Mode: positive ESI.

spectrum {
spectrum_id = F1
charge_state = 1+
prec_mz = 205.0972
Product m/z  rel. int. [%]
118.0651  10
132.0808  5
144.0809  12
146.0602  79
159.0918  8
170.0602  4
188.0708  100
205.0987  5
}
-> Putatively Tryptophan (C11H12N2O2, [M+H]+): NC(Cc1c[nH]c2ccccc12)C(=O)O Ambiguous: O=C(O)CNCc1c[nH]c2ccccc12 fits too. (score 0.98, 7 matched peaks). It comes off at 157 s.
Assigned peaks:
  205.0987 = precursor
  188.0708 = C11H10NO2+ (NH3 lost)
  170.0602 = C11H8NO+ (H2O + NH3 lost)
  159.0918 = C10H11N2+ (CH2O2 lost)
  146.0602 = C9H8NO+ (C2H5NO lost)
  144.0809 = C10H10N+ (CH3NO2 lost)
  132.0808 = C9H10N+ (C2H3NO2 lost)
  118.0651 = C8H8N+ (C3H5NO2 lost)

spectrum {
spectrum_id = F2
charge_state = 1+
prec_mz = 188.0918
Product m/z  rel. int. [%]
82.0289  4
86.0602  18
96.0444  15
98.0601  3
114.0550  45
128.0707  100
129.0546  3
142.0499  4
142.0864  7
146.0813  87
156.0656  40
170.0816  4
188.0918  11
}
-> C8H14NO4+; most likely C8H13NO4 as [M+H]+. No structure assigned. (p = 0.89). It comes off at 172 s.
Candidates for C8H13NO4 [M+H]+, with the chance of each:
  methyl (2S,4R)-1-acetyl-4-hydroxypyrrolidine-2-carboxylate, COC(=O)C1CC(O)CN1C(C)=O 0.08
  methyl (Z)-2-acetamido-4-methoxybut-2-enoate, COCC=C(NC(C)=O)C(=O)OC 0.06
  something else 0.86
Assigned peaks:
  188.0918 = precursor
  156.0656 = C7H10NO3+ (CH4O lost)
  146.0813 = C6H12NO3+ (C2H2O lost)
  142.0864 = C7H12NO2+ (CH2O2 lost)
  142.0499 = C6H8NO3+ (C2H6O lost)
  128.0707 = C6H10NO2+ (C2H4O2 lost)
  114.0550 = C5H8NO2+ (C3H6O2 lost)
  96.0444 = C5H6NO+ (C3H8O3 lost)
  86.0602 = C4H8NO+
  82.0289 = C4H4NO+

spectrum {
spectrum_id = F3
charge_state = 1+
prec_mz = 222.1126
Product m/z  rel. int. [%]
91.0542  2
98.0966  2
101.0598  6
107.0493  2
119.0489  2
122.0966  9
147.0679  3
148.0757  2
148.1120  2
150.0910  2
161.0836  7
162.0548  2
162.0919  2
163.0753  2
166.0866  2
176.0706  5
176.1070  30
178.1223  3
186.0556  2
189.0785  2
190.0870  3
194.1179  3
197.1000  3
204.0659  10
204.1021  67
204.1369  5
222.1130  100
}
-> C12H16NO3+; most likely C12H15NO3 as [M+H]+. No structure assigned. (p = 0.89). It comes off at 174 s.
Assigned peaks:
  222.1130 = precursor
  204.1021 = C12H14NO2+ (H2O lost)
  194.1179 = C11H16NO2+ (CO lost)
  178.1223 = C11H16NO+ (CO2 lost)
  176.1070 = C11H14NO+ (CH2O2 lost)
  176.0706 = C10H10NO2+ (C2H6O lost)
  161.0836 = C10H11NO+•
  122.0966 = C8H12N+
  101.0598 = C5H9O2+

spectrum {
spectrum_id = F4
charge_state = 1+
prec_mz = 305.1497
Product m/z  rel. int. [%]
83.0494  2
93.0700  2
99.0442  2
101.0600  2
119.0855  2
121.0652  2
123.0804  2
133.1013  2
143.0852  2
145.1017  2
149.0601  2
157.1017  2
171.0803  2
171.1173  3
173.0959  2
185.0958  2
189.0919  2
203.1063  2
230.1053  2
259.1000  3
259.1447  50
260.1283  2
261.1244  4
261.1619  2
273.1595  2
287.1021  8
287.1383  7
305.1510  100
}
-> Tentative composition C16H21N2O4+. (p = 0.79). It comes off at 157 s.
Assigned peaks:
  305.1510 = precursor
  287.1383 = C16H19N2O3+ (H2O lost)
  261.1244 = C14H17N2O3+ (C2H4O lost)
  260.1283 = C15H18NO3+ (CH3NO lost)
  259.1447 = C15H19N2O2+ (CH2O2 lost)
  185.0958 = C13H13O+
  173.0959 = C12H13O+
  171.1173 = C13H15+
  149.0601 = C9H9O2+
  143.0852 = C11H11+
  99.0442 = C5H7O2+
  83.0494 = C5H7O+

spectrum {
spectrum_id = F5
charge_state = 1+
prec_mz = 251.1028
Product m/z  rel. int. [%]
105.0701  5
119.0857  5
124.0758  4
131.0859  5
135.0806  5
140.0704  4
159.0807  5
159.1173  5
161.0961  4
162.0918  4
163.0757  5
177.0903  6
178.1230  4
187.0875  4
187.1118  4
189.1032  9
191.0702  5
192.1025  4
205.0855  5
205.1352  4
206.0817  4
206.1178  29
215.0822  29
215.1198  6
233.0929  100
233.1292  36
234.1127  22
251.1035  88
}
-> Composition C12H15N2O4+; not identified further. (p = 0.97). It comes off at 173 s.
Assigned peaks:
  251.1035 = precursor
  233.0929 = C12H13N2O3+ (H2O lost)
  215.0822 = C12H11N2O2+ (2 H2O lost)
  206.0817 = C11H12NO3+ (CH3NO lost)
  192.1025 = C11H14NO2+ (CHNO2 lost)
  191.0702 = C11H11O3+ (CH4N2O lost)
  189.1032 = C11H13N2O+ (CH2O3 lost)
  177.0903 = C11H13O2+ (CH2N2O2 lost)
  163.0757 = C10H11O2+ (C2H4N2O2 lost)
  162.0918 = C10H12NO+ (C2H3NO3 lost)
  161.0961 = C11H13O+ (CH2N2O3 lost)
  159.0807 = C11H11O+ (CH4N2O3 lost)
  140.0704 = C7H10NO2+
  135.0806 = C9H11O+
  131.0859 = C10H11+
  119.0857 = C9H11+
  105.0701 = C8H9+

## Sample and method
Source given for the study: environmental samples
Acquired on: Q Exactive
Run details: extract: solid phase extraction (PPL), methanol; method: C18 reverse phase, Q Exactive, positive ESI; material: dissolved organic matter from seawater (PPL extract)
Dataset: Lab ETNP 2017 and 2018
Repository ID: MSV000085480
